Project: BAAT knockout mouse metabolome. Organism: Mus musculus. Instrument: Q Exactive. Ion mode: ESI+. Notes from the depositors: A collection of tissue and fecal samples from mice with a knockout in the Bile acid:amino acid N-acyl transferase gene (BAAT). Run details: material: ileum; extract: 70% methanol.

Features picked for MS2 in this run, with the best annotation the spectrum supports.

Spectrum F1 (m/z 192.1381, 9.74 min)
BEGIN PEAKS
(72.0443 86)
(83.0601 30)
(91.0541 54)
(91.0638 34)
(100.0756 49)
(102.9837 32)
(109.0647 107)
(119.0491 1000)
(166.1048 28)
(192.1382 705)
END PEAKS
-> Composition C12H18NO+; not identified further. Confidence 1.00.
Assigned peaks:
  192.1382 = precursor
  119.0491 = C8H7O+
  109.0647 = C7H9O+
  100.0756 = C5H10NO+
  91.0541 = C7H7+
  72.0443 = C3H6NO+

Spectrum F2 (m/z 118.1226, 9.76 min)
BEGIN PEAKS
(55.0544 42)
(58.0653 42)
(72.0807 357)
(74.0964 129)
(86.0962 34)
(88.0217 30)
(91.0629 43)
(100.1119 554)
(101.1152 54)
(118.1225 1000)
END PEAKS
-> Likely formula C6H15NO ([M+H]+, ion C6H16NO+). Confidence 0.97.
Possible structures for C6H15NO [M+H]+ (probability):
  37% N,N-Diethylethanolamine, CCN(CC)CCO
  7% 3-(ethylamino)butan-2-ol, CCNC(C)C(C)O
  56% something else
Assigned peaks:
  118.1225 = precursor
  100.1119 = C6H14N+
  86.0962 = C5H12N+
  74.0964 = C4H12N+
  72.0807 = C4H10N+
  58.0653 = C3H8N+
  55.0544 = C4H7+

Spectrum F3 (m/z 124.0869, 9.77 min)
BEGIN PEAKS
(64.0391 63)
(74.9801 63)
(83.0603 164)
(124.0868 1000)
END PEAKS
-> Composition C6H10N3+; not identified further. Confidence 0.98.
Assigned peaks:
  124.0868 = precursor
  83.0603 = C4H7N2+

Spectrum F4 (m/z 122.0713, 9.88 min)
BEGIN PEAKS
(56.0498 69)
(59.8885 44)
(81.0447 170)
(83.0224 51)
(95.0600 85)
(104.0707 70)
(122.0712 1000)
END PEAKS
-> Composition C6H8N3+; not identified further. Confidence 1.00.
Assigned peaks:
  122.0712 = precursor
  95.0600 = C5H7N2+
  81.0447 = C4H5N2+
  56.0498 = C3H6N+
